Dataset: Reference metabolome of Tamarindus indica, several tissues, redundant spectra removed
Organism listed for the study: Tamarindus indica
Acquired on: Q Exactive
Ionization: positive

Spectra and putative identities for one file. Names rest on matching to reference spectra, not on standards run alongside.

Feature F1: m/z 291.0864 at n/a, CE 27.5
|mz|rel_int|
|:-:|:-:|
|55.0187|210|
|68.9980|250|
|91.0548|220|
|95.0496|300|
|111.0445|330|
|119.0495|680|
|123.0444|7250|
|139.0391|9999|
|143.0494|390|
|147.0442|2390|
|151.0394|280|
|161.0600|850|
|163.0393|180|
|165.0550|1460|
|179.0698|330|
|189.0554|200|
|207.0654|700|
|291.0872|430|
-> Level 2: epicatechin | C15H14O6 | [M+H]+ | c1(O)ccc(C2Oc3cc(O)cc(O)c3CC2O)cc1O Alternative with the same formula: 3`,4,4`,5,7-Pentahydroxyflavan (Oc1cc(O)c2c(c1)OC(c1ccc(O)c(O)c1)CC2O). Compound class: Phenylpropanoids and polyketides > Flavonoids.

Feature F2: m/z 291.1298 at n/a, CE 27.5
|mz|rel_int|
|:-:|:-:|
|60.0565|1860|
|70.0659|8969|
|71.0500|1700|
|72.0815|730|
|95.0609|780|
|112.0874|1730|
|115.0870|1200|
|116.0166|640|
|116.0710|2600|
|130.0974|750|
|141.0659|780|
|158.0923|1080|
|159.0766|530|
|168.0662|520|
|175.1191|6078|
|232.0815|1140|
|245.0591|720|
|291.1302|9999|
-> Likely formula C10H18N4O6 ([M+H]+, ion C10H19N4O6+). Likely class: Carboxylic acids and derivatives. Estimated probability 0.97.
Chance of each structure for C10H18N4O6 [M+H]+: N=C(N)NCCCC(NC(=O)CC(O)C(=O)O)C(=O)O 0.12 | Argininosuccinic acid, N=C(NCCCC(N)C(=O)O)NC(CC(=O)O)C(=O)O 0.06 | other 0.82

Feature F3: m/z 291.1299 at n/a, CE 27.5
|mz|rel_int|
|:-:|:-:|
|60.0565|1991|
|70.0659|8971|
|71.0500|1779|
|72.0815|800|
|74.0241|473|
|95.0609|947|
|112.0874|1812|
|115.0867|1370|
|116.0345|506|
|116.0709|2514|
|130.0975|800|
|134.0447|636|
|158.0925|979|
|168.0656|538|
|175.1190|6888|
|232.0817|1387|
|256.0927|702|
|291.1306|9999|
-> Likely formula C10H18N4O6 ([M+H]+, ion C10H19N4O6+). Likely class: Carboxylic acids and derivatives. Estimated probability 0.98.

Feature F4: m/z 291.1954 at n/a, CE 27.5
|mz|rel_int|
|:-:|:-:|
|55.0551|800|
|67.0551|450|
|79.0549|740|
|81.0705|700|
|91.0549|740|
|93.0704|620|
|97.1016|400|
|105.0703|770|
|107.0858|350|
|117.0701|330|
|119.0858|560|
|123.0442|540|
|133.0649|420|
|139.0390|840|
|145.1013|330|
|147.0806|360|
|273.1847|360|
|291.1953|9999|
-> The ion is C18H27O3+. Estimated probability 1.00.

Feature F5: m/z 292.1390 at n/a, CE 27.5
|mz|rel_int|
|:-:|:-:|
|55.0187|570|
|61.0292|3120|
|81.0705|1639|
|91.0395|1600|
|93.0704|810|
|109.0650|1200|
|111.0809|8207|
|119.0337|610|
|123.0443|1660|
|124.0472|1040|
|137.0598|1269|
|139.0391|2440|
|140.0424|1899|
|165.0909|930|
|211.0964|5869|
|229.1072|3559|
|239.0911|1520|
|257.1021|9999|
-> Likely formula C12H18O7 ([M+NH4]+, ion C12H22NO7+). Estimated probability 0.98.

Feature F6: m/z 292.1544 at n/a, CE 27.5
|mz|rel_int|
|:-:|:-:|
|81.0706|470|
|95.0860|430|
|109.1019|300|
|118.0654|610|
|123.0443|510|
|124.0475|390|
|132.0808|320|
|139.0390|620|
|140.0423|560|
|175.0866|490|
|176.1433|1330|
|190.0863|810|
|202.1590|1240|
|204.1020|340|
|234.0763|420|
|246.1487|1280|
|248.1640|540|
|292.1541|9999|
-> Assigned ions: 246.1487 C15H20NO2+, 202.1590 C14H20N+, 176.1433 C12H18N+. Likely formula C16H21NO4 ([M+H]+, ion C16H22NO4+). Estimated probability 0.77.

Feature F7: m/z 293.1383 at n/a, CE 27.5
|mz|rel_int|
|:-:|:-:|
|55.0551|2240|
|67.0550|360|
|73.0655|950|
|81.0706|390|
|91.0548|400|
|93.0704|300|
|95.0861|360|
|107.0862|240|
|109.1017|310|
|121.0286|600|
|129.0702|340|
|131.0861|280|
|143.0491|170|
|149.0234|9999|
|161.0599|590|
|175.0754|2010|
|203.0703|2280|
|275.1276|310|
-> The ion is C16H21O5+. Likely class: Benzene and substituted derivatives. Estimated probability 1.00.

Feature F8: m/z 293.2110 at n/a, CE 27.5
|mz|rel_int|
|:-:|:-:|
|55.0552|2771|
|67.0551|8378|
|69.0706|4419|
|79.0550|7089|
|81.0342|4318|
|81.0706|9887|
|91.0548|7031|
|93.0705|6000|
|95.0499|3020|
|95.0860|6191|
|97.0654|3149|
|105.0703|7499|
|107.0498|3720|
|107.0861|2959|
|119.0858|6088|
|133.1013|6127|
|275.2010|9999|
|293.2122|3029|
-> The ion is C18H29O3+. Likely class: Fatty Acyls. Estimated probability 1.00.

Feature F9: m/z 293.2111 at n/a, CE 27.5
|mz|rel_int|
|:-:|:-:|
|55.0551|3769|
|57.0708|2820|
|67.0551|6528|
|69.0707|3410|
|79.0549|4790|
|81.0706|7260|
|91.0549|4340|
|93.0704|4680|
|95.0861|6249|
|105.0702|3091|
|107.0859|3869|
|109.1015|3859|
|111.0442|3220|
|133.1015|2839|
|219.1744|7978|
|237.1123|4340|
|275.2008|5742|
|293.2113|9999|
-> The ion is C18H29O3+. Likely class: Fatty Acyls. Estimated probability 1.00.

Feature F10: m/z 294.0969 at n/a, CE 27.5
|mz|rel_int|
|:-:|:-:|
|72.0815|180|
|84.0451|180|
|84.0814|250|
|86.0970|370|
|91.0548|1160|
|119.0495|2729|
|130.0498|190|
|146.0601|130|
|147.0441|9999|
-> Assigned ions: 147.0441 C9H7O2+, 119.0495 C8H7O+, 91.0548 C7H7+. The ion is C14H16NO6+. Likely class: Cinnamic acids and derivatives. Estimated probability 1.00.

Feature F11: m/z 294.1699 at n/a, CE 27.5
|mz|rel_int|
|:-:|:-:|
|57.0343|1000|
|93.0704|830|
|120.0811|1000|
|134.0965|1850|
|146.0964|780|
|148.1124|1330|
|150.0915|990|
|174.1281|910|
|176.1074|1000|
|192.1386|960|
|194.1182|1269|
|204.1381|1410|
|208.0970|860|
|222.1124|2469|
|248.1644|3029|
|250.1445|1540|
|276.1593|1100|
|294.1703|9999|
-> The ion is C16H24NO4+. Estimated probability 1.00.

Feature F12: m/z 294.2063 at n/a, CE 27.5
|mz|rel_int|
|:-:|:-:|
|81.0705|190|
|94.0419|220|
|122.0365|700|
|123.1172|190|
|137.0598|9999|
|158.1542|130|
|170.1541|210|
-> The ion is C17H28NO3+. Likely class: Phenols. Estimated probability 1.00.

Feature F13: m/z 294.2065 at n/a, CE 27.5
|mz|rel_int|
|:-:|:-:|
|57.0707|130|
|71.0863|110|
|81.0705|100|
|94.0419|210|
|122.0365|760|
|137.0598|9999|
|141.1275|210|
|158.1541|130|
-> The ion is C17H28NO3+. Likely class: Phenols. Estimated probability 1.00.

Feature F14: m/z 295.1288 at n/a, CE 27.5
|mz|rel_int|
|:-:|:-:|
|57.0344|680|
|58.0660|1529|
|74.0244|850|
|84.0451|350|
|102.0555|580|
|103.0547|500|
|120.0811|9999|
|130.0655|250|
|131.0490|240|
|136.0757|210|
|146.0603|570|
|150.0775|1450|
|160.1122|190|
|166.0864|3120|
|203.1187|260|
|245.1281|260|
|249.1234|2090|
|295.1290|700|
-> Fragments: 249.1234 C13H17N2O3+, 166.0864 C9H12NO2+, 120.0811 C8H10N+, 58.0660 C3H8N+. Likely formula C14H18N2O5 ([M+H]+, ion C14H19N2O5+). Likely class: Carboxylic acids and derivatives. Estimated probability 0.95.
Chance of each structure for C14H18N2O5 [M+H]+: CC(C(=O)NC(Cc1ccccc1)C(=O)O)C(N)C(=O)O (in silico) 0.12 | Glutamylphenylalanine, NC(CCC(=O)NC(Cc1ccccc1)C(=O)O)C(=O)O 0.04 | other 0.84

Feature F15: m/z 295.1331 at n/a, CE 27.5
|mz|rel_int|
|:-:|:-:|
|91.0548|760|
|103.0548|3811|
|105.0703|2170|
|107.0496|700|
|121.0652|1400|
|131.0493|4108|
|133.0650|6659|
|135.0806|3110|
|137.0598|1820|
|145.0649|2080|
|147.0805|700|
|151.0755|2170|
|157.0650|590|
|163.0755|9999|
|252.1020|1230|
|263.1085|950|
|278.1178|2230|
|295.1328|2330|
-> Fragment formulas: 163.0755 C10H11O2+, 133.0650 C9H9O+, 131.0493 C9H7O+, 103.0548 C8H7+. The ion is C19H19O3+. Estimated probability 0.99.

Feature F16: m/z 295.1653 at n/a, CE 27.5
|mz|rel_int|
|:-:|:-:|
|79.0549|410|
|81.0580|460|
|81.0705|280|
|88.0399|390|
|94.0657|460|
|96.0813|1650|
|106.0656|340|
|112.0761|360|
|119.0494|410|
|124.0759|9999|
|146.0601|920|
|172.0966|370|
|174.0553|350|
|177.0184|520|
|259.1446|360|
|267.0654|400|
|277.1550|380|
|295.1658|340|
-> The ion is C15H23N2O4+. Estimated probability 1.00.

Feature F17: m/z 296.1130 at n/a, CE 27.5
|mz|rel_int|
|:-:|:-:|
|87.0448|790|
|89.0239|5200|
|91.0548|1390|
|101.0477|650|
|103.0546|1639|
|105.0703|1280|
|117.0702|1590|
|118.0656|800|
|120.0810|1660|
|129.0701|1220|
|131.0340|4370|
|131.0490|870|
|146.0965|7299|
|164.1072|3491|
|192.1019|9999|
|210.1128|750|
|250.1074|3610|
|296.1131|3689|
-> Likely formula C14H17NO6 ([M+H]+, ion C14H18NO6+). Likely class: Carboxylic acids and derivatives. Estimated probability 1.00.

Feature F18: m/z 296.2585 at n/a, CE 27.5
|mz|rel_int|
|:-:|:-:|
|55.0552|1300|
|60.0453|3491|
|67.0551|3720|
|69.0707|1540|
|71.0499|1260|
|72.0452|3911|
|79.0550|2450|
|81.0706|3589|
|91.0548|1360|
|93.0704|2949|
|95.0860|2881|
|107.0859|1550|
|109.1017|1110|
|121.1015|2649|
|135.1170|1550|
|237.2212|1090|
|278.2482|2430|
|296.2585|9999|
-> Assigned ions: 81.0706 C6H9+, 72.0452 C3H6NO+, 67.0551 C5H7+. The ion is C18H34NO2+. Estimated probability 0.98.

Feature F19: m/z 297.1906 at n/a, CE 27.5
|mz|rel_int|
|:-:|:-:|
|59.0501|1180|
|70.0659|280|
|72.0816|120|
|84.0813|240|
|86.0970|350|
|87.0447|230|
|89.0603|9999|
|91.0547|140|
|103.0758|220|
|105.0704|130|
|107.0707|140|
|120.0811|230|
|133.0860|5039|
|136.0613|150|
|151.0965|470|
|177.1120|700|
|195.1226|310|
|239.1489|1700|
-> Peaks explained: 239.1489 C10H23O6+, 133.0860 C6H13O3+, 89.0603 C4H9O2+, 59.0501 C3H7O+. Likely formula C13H28O7 ([M+H]+, ion C13H29O7+). Likely class: Organooxygen compounds. Estimated probability 0.98.
Chance of each structure for C13H28O7 [M+H]+: hexaethylene glycol monomethyl ether, COCCOCCOCCOCCOCCOCCO 0.19 | CC(CO)OCCOCCOCCOCCOCCO (in silico) 0.11 | OCCCOCCOCCOCCOCCOCCO 0.10 | CC(O)COCCOCCOCCOCCOCCO 0.09 | other 0.51

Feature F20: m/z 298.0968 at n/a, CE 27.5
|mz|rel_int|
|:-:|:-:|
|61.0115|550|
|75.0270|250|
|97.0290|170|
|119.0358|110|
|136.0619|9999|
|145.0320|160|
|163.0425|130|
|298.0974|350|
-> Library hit: 5'-methylthioadenosine; C11H15N5O3S; [M+H]+; CSCC1OC(n2cnc3c(N)ncnc32)C(O)C1O. Compound class: 5-deoxyribonucleosides.

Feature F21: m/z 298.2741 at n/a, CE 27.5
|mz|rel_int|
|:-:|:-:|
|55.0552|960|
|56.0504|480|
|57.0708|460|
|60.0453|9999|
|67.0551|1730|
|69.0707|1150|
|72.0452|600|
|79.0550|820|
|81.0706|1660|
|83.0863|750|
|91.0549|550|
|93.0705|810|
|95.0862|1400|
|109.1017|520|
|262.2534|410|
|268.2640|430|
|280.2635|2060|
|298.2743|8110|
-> The ion is C18H36NO2+. Estimated probability 1.00.

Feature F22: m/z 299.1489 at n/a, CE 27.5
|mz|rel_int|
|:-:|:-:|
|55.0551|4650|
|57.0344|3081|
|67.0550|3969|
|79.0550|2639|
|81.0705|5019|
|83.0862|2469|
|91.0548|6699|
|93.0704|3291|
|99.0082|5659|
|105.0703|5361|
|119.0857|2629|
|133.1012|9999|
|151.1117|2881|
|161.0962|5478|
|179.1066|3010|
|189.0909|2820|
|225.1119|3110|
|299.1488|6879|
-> Fragments: 133.1012 C10H13+, 99.0082 C4H3O3+, 91.0548 C7H7+. Likely formula C15H22O6 ([M+H]+, ion C15H23O6+). Estimated probability 0.80.

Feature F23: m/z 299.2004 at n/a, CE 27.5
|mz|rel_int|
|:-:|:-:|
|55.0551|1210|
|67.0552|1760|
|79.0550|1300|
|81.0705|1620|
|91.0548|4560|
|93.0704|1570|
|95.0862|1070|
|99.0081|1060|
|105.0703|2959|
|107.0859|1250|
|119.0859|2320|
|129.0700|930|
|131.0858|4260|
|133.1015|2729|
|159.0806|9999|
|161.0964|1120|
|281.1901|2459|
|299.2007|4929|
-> Assigned ions: 159.0806 C11H11O+, 131.0858 C10H11+, 91.0548 C7H7+. The ion is C20H27O2+. Estimated probability 1.00.

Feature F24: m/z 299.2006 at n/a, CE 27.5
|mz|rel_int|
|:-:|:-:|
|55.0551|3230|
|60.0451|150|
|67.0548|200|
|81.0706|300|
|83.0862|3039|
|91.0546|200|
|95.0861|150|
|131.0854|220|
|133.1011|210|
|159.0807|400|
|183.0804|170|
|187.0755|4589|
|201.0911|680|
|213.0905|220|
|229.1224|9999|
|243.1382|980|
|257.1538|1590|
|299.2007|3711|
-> The ion is C20H27O2+. Estimated probability 1.00.
Chance of each structure for C20H26O2 [M+H]+: CC(C)=CCCc1c(C)ccc2cc(C(C)C)c(O)c(O)c12 0.21 | Cc1ccc2cc(C(C)C)c(O)c3c2c1CCCC(C)(C)O3 0.18 | Cc1c2c(cc3cc(C(C)C)c(O)c(O)c13)C(C)(C)CCC2 0.07 | CC(C)c1cc2c(c3c1OCO3)C1(C)CCCC(C)(C)C1=C2 0.05 | CC(C)c1c(O)ccc2c1C(=O)C=C1C(C)(C)CCCC12C 0.04 | other 0.45

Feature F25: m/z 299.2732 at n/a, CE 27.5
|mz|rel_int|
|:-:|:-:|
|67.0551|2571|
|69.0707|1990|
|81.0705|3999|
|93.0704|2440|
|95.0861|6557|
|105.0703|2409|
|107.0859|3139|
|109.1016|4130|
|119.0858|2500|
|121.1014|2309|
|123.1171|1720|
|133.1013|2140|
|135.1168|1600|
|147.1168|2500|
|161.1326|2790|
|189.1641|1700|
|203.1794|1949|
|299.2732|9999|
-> The ion is C22H35+. Estimated probability 0.98.

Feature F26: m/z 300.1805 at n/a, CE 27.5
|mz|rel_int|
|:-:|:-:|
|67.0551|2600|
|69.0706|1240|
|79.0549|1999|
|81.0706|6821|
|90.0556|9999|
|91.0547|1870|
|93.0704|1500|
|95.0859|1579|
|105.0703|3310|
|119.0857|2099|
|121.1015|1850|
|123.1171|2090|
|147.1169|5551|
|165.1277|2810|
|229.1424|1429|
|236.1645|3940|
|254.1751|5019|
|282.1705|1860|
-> Peaks explained: 147.1169 C11H15+, 90.0556 C3H8NO2+, 81.0706 C6H9+. The ion is C15H26NO5+. Estimated probability 1.00.

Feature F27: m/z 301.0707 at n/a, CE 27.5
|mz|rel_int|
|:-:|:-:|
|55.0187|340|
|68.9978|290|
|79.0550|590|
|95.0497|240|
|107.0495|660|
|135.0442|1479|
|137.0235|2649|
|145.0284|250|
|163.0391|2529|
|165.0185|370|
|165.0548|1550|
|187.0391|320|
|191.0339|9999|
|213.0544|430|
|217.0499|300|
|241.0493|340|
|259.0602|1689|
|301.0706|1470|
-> The ion is C16H13O6+. Estimated probability 1.00.

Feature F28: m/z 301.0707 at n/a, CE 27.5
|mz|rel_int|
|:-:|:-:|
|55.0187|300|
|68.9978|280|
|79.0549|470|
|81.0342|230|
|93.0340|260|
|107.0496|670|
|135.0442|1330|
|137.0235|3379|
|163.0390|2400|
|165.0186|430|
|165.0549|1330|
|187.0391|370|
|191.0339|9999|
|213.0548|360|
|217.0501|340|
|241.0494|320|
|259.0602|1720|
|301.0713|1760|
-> Assigned ions: 191.0339 C10H7O4+, 163.0390 C9H7O3+, 137.0235 C7H5O3+. The ion is C16H13O6+. Estimated probability 1.00.

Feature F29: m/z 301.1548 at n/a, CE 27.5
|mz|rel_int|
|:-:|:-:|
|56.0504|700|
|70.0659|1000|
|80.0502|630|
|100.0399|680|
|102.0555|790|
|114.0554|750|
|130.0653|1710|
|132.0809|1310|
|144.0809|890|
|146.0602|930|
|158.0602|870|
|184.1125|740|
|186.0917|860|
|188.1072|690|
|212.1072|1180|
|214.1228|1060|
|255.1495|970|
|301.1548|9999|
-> Likely formula C17H20N2O3 ([M+H]+, ion C17H21N2O3+). Estimated probability 0.76.
